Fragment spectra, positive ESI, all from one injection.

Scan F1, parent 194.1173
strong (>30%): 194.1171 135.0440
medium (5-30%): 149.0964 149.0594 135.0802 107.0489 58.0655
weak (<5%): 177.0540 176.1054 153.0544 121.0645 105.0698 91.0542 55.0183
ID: The ion is C11H16NO2+. RT 67 s.
Peaks:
- 55.0183 = C3H3O+ loss of C8H13NO
- 58.0655 = C3H8N+ loss of C8H8O2
- 91.0542 = C7H7+ loss of C4H9NO2
- 105.0698 = C8H9+ loss of C3H7NO2
- 107.0489 = C7H7O+ loss of C4H9NO
- 121.0645 = C8H9O+ loss of C3H7NO
- 135.0440 = C8H7O2+ loss of C3H9N
- 135.0802 = C9H11O+ loss of C2H5NO
- 149.0594 = C9H9O2+ loss of C2H7N
- 149.0964 = C10H13O+ loss of CH3NO
- 194.1171 = C11H16NO2+ (precursor)

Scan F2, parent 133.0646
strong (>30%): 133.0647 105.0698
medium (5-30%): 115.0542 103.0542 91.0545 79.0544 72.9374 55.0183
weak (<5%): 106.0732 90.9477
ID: The ion is C9H9O+. RT 67 s.
Peaks:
- 55.0183 = C3H3O+ loss of C6H6
- 79.0544 = C6H7+ loss of C3H2O
- 91.0545 = C7H7+ loss of C2H2O
- 103.0542 = C8H7+ loss of CH2O
- 105.0698 = C8H9+ loss of CO
- 115.0542 = C9H7+ loss of H2O
- 133.0647 = C9H9O+ (precursor)

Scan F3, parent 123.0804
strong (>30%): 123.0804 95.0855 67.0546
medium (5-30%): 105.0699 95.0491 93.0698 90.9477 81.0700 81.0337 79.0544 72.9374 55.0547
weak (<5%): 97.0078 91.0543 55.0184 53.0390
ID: The ion is C8H11O+. RT 69 s.
Peaks:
- 53.0390 = C4H5+ loss of C4H6O
- 55.0184 = C3H3O+ loss of C5H8
- 55.0547 = C4H7+ loss of C4H4O
- 67.0546 = C5H7+ loss of C3H4O
- 79.0544 = C6H7+ loss of C2H4O
- 81.0337 = C5H5O+ loss of C3H6
- 81.0700 = C6H9+ loss of C2H2O
- 91.0543 = C7H7+ loss of CH4O
- 93.0698 = C7H9+ loss of CH2O
- 95.0491 = C6H7O+ loss of C2H4
- 95.0855 = C7H11+ loss of CO
- 105.0699 = C8H9+ loss of H2O
- 123.0804 = C8H11O+ (precursor)

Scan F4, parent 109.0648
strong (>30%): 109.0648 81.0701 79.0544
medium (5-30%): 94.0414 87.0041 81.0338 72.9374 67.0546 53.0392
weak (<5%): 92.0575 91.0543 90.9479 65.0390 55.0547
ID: The ion is C7H9O+. RT 70 s.
Peaks:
- 53.0392 = C4H5+ loss of C3H4O
- 55.0547 = C4H7+ loss of C3H2O
- 65.0390 = C5H5+ loss of C2H4O
- 67.0546 = C5H7+ loss of C2H2O
- 79.0544 = C6H7+ loss of CH2O
- 81.0338 = C5H5O+ loss of C2H4
- 81.0701 = C6H9+ loss of CO
- 91.0543 = C7H7+ loss of H2O
- 109.0648 = C7H9O+ (precursor)

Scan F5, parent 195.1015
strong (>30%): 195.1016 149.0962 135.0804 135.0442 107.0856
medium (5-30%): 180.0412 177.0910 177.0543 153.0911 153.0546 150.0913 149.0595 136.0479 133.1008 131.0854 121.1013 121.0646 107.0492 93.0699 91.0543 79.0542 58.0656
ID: The ion is C11H15O3+. RT 71 s.
Peaks:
- 79.0542 = C6H7+ loss of C5H8O3
- 91.0543 = C7H7+ loss of C4H8O3
- 93.0699 = C7H9+ loss of C4H6O3
- 107.0492 = C7H7O+ loss of C4H8O2
- 107.0856 = C8H11+ loss of C3H4O3
- 121.0646 = C8H9O+ loss of C3H6O2
- 131.0854 = C10H11+ loss of CH2O2 + H2O
- 133.1008 = C10H13+ loss of CH2O3
- 135.0442 = C8H7O2+ loss of C3H8O
- 135.0804 = C9H11O+ loss of C2H4O2
- 149.0595 = C9H9O2+ loss of C2H6O
- 149.0962 = C10H13O+ loss of CH2O2
- 153.0546 = C8H9O3+ loss of C3H6
- 153.0911 = C9H13O2+ loss of C2H2O
- 177.0910 = C11H13O2+ loss of H2O
- 195.1016 = C11H15O3+ (precursor)

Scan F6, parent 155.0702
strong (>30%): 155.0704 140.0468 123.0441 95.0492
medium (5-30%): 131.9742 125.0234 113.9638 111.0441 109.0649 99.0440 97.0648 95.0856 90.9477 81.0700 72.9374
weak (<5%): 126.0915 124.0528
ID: Likely formula C8H10O3 ([M+H]+, ion C8H11O3+). Class: Phenols. RT 71 s.
Chance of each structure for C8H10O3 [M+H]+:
- Syringol, COc1cccc(OC)c1O 39%
- 2,5-Dimethoxyphenol, COc1ccc(OC)c(O)c1 6%
- 2,4-Dimethoxyphenol, COc1ccc(O)c(OC)c1 4%
- something else 51%
Peaks:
- 81.0700 = C6H9+ loss of C2H2O3
- 95.0492 = C6H7O+ loss of C2H4O2
- 97.0648 = C6H9O+ loss of C2H2O2
- 99.0440 = C5H7O2+ loss of C3H4O
- 109.0649 = C7H9O+ loss of CH2O2
- 111.0441 = C6H7O2+ loss of C2H4O
- 123.0441 = C7H7O2+ loss of CH4O
- 125.0234 = C6H5O3+ loss of C2H6
- 140.0468 = C7H8O3+•
- 155.0704 = C8H11O3+ (precursor)

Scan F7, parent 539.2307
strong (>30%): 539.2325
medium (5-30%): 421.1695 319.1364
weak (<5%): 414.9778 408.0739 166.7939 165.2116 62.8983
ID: No annotation. RT 71 s.

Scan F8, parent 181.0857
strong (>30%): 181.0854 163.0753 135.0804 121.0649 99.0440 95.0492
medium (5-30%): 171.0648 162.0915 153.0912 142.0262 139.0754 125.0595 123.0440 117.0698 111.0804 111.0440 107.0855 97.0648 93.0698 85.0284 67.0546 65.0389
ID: The ion is C10H13O3+. RT 72 s.
Peaks:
- 65.0389 = C5H5+ loss of C5H8O3
- 67.0546 = C5H7+ loss of C5H6O3
- 85.0284 = C4H5O2+ loss of C6H8O
- 93.0698 = C7H9+ loss of C3H4O3
- 95.0492 = C6H7O+ loss of C4H6O2
- 97.0648 = C6H9O+ loss of C4H4O2
- 99.0440 = C5H7O2+ loss of C5H6O
- 107.0855 = C8H11+ loss of C2H2O3
- 111.0440 = C6H7O2+ loss of C4H6O
- 111.0804 = C7H11O+ loss of C3H2O2
- 117.0698 = C9H9+ loss of CH2O2 + H2O
- 121.0649 = C8H9O+ loss of C2H4O2
- 123.0440 = C7H7O2+ loss of C3H6O
- 125.0595 = C7H9O2+ loss of C3H4O
- 135.0804 = C9H11O+ loss of CH2O2
- 139.0754 = C8H11O2+ loss of C2H2O
- 153.0912 = C9H13O2+ loss of CO
- 163.0753 = C10H11O2+ loss of H2O
- 181.0854 = C10H13O3+ (precursor)

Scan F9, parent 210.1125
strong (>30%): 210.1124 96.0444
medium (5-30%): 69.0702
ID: The ion is C11H16NO3+. RT 73 s.
Chance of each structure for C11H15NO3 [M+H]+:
- 6-(4-oxo-1-pyridinyl)hexanoic acid, O=C(O)CCCCCn1ccc(=O)cc1 28%
- 6-pyridin-3-yloxyhexanoic acid, O=C(O)CCCCCOc1cccnc1 4%
- something else 68%
Peaks:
- 69.0702 = C5H9+ loss of C6H7NO3
- 96.0444 = C5H6NO+ loss of C6H10O2
- 210.1124 = C11H16NO3+ (precursor)

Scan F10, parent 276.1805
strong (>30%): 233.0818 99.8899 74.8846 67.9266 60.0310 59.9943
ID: Unassigned. RT 73 s.

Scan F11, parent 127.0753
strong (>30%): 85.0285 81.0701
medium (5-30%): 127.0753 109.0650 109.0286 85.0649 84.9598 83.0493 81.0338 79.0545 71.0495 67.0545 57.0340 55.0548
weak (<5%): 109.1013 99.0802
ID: Likely formula C7H10O2 ([M+H]+, ion C7H11O2+). RT 74 s.
Chance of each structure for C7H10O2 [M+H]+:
- 2-oxohept-3-enal, CCCC=CC(=O)C=O 4%
- 5-propylfuran-3-one, CCCC1=CC(=O)CO1 4%
- 2-propylbut-2-enedial, CCCC(C=O)=CC=O 4%
- 4-oxohept-2-enal, CCCC(=O)C=CC=O 4%
- something else 84%
Peaks:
- 55.0548 = C4H7+ loss of C3H4O2
- 57.0340 = C3H5O+ loss of C4H6O
- 67.0545 = C5H7+ loss of C2H4O2
- 71.0495 = C4H7O+ loss of C3H4O
- 79.0545 = C6H7+ loss of CH4O2
- 81.0338 = C5H5O+ loss of C2H6O
- 81.0701 = C6H9+ loss of CH2O2
- 83.0493 = C5H7O+ loss of C2H4O
- 85.0285 = C4H5O2+ loss of C3H6
- 85.0649 = C5H9O+ loss of C2H2O
- 99.0802 = C6H11O+ loss of CO
- 109.0650 = C7H9O+ loss of H2O
- 127.0753 = C7H11O2+ (precursor)

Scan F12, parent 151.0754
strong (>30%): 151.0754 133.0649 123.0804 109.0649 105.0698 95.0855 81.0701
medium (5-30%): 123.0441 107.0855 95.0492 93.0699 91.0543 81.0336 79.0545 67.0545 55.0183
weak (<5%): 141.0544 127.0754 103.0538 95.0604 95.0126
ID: The ion is C9H11O2+. RT 74 s.
Peaks:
- 55.0183 = C3H3O+ loss of C6H8O
- 67.0545 = C5H7+ loss of C4H4O2
- 79.0545 = C6H7+ loss of C3H4O2
- 81.0336 = C5H5O+ loss of C4H6O
- 81.0701 = C6H9+ loss of C3H2O2
- 91.0543 = C7H7+ loss of C2H4O2
- 93.0699 = C7H9+ loss of C2H2O2
- 95.0126 = C5H3O2+ loss of C4H8
- 95.0492 = C6H7O+ loss of C3H4O
- 95.0855 = C7H11+ loss of C2O2
- 103.0538 = C8H7+ loss of CH4O2
- 105.0698 = C8H9+ loss of CH2O2
- 107.0855 = C8H11+ loss of CO2
- 109.0649 = C7H9O+ loss of C2H2O
- 123.0441 = C7H7O2+ loss of C2H4
- 123.0804 = C8H11O+ loss of CO
- 133.0649 = C9H9O+ loss of H2O
- 151.0754 = C9H11O2+ (precursor)

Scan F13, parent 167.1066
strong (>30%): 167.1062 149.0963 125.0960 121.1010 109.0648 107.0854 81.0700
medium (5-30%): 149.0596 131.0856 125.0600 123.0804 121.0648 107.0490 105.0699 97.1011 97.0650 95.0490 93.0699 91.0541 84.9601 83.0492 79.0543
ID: The ion is C10H15O2+. RT 77 s.
Peaks:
- 79.0543 = C6H7+ loss of C4H8O2
- 81.0700 = C6H9+ loss of C4H6O2
- 83.0492 = C5H7O+ loss of C5H8O
- 91.0541 = C7H7+ loss of C3H8O2
- 93.0699 = C7H9+ loss of C3H6O2
- 95.0490 = C6H7O+ loss of C4H8O
- 97.0650 = C6H9O+ loss of C4H6O
- 97.1011 = C7H13+ loss of C3H2O2
- 105.0699 = C8H9+ loss of C2H6O2
- 107.0490 = C7H7O+ loss of C3H8O
- 107.0854 = C8H11+ loss of C2H4O2
- 109.0648 = C7H9O+ loss of C3H6O
- 121.0648 = C8H9O+ loss of C2H6O
- 123.0804 = C8H11O+ loss of C2H4O
- 125.0600 = C7H9O2+ loss of C3H6
- 125.0960 = C8H13O+ loss of C2H2O
- 131.0856 = C10H11+ loss of 2 H2O
- 149.0963 = C10H13O+ loss of H2O
- 167.1062 = C10H15O2+ (precursor)

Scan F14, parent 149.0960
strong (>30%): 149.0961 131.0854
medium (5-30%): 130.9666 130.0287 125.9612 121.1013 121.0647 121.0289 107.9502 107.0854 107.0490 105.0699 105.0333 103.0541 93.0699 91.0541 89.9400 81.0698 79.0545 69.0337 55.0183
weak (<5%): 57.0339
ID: The ion is C10H13O+. RT 79 s.
Peaks:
- 55.0183 = C3H3O+ loss of C7H10
- 57.0339 = C3H5O+ loss of C7H8
- 69.0337 = C4H5O+ loss of C6H8
- 79.0545 = C6H7+ loss of C4H6O
- 81.0698 = C6H9+ loss of C4H4O
- 91.0541 = C7H7+ loss of C3H6O
- 93.0699 = C7H9+ loss of C3H4O
- 103.0541 = C8H7+ loss of C2H6O
- 105.0333 = C7H5O+ loss of C3H8
- 105.0699 = C8H9+ loss of C2H4O
- 107.0490 = C7H7O+ loss of C3H6
- 107.0854 = C8H11+ loss of C2H2O
- 121.0647 = C8H9O+ loss of C2H4
- 131.0854 = C10H11+ loss of H2O
- 149.0961 = C10H13O+ (precursor)

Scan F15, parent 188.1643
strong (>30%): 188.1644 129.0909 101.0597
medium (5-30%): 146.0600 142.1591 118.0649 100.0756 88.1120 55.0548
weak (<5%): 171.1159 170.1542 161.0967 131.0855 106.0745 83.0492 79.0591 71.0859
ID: Likely formula C10H21NO2 ([M+H]+, ion C10H22NO2+). RT 81 s.
Peaks:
- 55.0548 = C4H7+ loss of C6H15NO2
- 71.0859 = C5H11+ loss of C5H11NO2
- 83.0492 = C5H7O+ loss of C5H15NO
- 88.1120 = C5H14N+ loss of C5H8O2
- 100.0756 = C5H10NO+ loss of C5H12O
- 101.0597 = C5H9O2+ loss of C5H13N
- 129.0909 = C7H13O2+ loss of C3H9N
- 142.1591 = C9H20N+ loss of CH2O2
- 170.1542 = C10H20NO+ loss of H2O
- 188.1644 = C10H22NO2+ (precursor)

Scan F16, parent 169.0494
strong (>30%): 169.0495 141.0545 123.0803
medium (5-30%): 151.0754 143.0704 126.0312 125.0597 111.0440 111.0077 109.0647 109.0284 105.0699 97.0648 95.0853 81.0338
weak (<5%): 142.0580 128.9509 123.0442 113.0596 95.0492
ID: Likely formula C8H8O4 ([M+H]+, ion C8H9O4+). RT 86 s.
Chance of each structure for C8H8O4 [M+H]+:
- 2,6-Dimethoxyquinone, COC1=CC(=O)C=C(OC)C1=O 18%
- 2,5-Dimethoxy-1,4-benzoquinone, COC1=CC(=O)C(OC)=CC1=O 14%
- 4,5-dimethoxycyclohexa-3,5-diene-1,2-dione, COC1=CC(=O)C(=O)C=C1OC 5%
- 3,5-dimethoxycyclohexa-3,5-diene-1,2-dione, COC1=CC(=O)C(=O)C(OC)=C1 4%
- something else 59%
Peaks:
- 81.0338 = C5H5O+ loss of C3H4O3
- 95.0492 = C6H7O+ loss of C2H2O3
- 97.0648 = C6H9O+ loss of C2O3
- 109.0284 = C6H5O2+ loss of C2H4O2
- 111.0077 = C5H3O3+ loss of C3H6O
- 111.0440 = C6H7O2+ loss of C2H2O2
- 113.0596 = C6H9O2+ loss of C2O2
- 123.0442 = C7H7O2+ loss of CH2O2
- 125.0597 = C7H9O2+ loss of CO2
- 126.0312 = C6H6O3+•
- 141.0545 = C7H9O3+ loss of CO
- 169.0495 = C8H9O4+ (precursor)

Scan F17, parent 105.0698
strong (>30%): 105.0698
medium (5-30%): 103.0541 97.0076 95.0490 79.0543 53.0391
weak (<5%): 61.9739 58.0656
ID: The ion is C8H9+. Possibly formed in the source. RT 87 s.
Peaks:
- 53.0391 = C4H5+ loss of C4H4
- 79.0543 = C6H7+ loss of C2H2
- 105.0698 = C8H9+ (precursor)

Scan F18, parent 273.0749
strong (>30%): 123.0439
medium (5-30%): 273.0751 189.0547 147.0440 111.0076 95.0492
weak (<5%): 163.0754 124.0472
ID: The ion is C15H13O5+. RT 88 s.
Peaks:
- 95.0492 = C6H7O+ loss of C9H6O4
- 111.0076 = C5H3O3+ loss of C10H10O2
- 123.0439 = C7H7O2+ loss of C8H6O3
- 147.0440 = C9H7O2+ loss of C6H6O3
- 189.0547 = C11H9O3+ loss of C4H4O2
- 273.0751 = C15H13O5+ (precursor)

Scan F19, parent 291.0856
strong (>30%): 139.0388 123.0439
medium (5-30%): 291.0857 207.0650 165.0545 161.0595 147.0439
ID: [M+H]+, C15H14O6, Oc1cc(O)c2c(c1)OC(c1ccc(O)c(O)c1)C(O)C2, epicatechin [level 2] Could also be 3`,4,4`,5,7-Pentahydroxyflavan (Oc1cc(O)c2c(c1)OC(c1ccc(O)c(O)c1)CC2O). Belongs to Phenylpropanoids and polyketides / Flavonoids. RT 90 s.
Peaks:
- 123.0439 = C7H7O2+ loss of C8H8O4
- 139.0388 = C7H7O3+ loss of C8H8O3
- 147.0439 = C9H7O2+ loss of C6H8O4
- 161.0595 = C10H9O2+ loss of C5H6O4
- 165.0545 = C9H9O3+ loss of C6H6O3
- 207.0650 = C11H11O4+ loss of C4H4O2
- 291.0857 = C15H15O6+ (precursor)

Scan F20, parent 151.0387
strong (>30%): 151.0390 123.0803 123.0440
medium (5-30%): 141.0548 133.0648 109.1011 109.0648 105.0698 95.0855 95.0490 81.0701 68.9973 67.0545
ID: The ion is C8H7O3+. RT 91 s.
Chance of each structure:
- 2,6-bis(hydroxymethyl)cyclohexa-2,5-diene-1,4-dione, O=C1C=C(CO)C(=O)C(CO)=C1 as [M+H-H2O]+ 7%
- 4-methyl-3,6-dioxocyclohexa-1,4-diene-1-carbaldehyde, CC1=CC(=O)C(C=O)=CC1=O as [M+H]+ 4%
- 3,5-dihydroxy-4,6-dimethylcyclohexa-3,5-diene-1,2-dione, CC1=C(O)C(=O)C(=O)C(C)=C1O as [M+H-H2O]+ 3%
- something else 86%
Peaks:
- 67.0545 = C5H7+ loss of C3O3
- 68.9973 = C3HO2+ loss of C5H6O
- 95.0490 = C6H7O+ loss of C2O2
- 123.0440 = C7H7O2+ loss of CO
- 151.0390 = C8H7O3+ (precursor)

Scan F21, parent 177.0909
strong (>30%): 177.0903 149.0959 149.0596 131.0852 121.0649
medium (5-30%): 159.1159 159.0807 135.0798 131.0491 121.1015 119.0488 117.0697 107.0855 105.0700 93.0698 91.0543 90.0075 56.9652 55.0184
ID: The ion is C11H13O2+. RT 93 s.
Peaks:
- 55.0184 = C3H3O+ loss of C8H10O
- 91.0543 = C7H7+ loss of C4H6O2
- 93.0698 = C7H9+ loss of C4H4O2
- 105.0700 = C8H9+ loss of C3H4O2
- 107.0855 = C8H11+ loss of C3H2O2
- 117.0697 = C9H9+ loss of C2H4O2
- 119.0488 = C8H7O+ loss of C3H6O
- 121.0649 = C8H9O+ loss of C3H4O
- 131.0491 = C9H7O+ loss of C2H6O
- 131.0852 = C10H11+ loss of CH2O2
- 135.0798 = C9H11O+ loss of C2H2O
- 149.0596 = C9H9O2+ loss of C2H4
- 149.0959 = C10H13O+ loss of CO
- 159.0807 = C11H11O+ loss of H2O
- 177.0903 = C11H13O2+ (precursor)

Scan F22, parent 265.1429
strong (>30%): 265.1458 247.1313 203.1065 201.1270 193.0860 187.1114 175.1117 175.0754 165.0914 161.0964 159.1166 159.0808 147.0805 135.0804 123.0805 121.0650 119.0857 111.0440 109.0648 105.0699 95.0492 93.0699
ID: Unassigned. RT 95 s.

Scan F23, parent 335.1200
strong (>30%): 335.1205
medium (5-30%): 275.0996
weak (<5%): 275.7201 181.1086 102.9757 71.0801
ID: No confident match or formula. RT 97 s.

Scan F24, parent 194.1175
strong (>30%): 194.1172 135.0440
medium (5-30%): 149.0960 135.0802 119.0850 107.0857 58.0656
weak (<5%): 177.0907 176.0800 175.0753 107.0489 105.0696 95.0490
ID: The ion is C11H16NO2+. RT 98 s.
Peaks:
- 95.0490 = C6H7O+ loss of C5H9NO
- 105.0696 = C8H9+ loss of C3H7NO2
- 107.0489 = C7H7O+ loss of C4H9NO
- 107.0857 = C8H11+ loss of C3H5NO2
- 119.0850 = C9H11+ loss of C2H5NO2
- 135.0440 = C8H7O2+ loss of C3H9N
- 135.0802 = C9H11O+ loss of C2H5NO
- 149.0960 = C10H13O+ loss of CH3NO
- 177.0907 = C11H13O2+ loss of NH3
- 194.1172 = C11H16NO2+ (precursor)

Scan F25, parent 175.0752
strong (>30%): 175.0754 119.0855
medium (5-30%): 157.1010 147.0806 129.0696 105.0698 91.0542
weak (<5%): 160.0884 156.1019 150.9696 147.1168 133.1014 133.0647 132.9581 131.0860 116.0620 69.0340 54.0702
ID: The ion is C11H11O2+. RT 100 s.
Peaks:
- 69.0340 = C4H5O+ loss of C7H6O
- 91.0542 = C7H7+ loss of C4H4O2
- 105.0698 = C8H9+ loss of C3H2O2
- 119.0855 = C9H11+ loss of C2O2
- 129.0696 = C10H9+ loss of CH2O2
- 131.0860 = C10H11+ loss of CO2
- 133.0647 = C9H9O+ loss of C2H2O
- 147.0806 = C10H11O+ loss of CO
- 175.0754 = C11H11O2+ (precursor)

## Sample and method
Sample origin: Homo sapiens
Mass spectrometer: Q Exactive
Study design: Human stool metabolomics from healthy adults sampled at baseline and during sleep restriction or sleep loss. Samples were collected at two visits, with repeated injections of each sample. Blanks, wash runs and a standard mix serve as controls.
Sample metadata: method: C18 reverse phase, positive mode, Q Exactive; treatment: baseline (normal sleep); material: stool; extract: ethanol-water (9:1); time: visit 2
Dataset: ONR Primary - Stool
Keywords: metabolomics, GNPS, Humans, Sleep
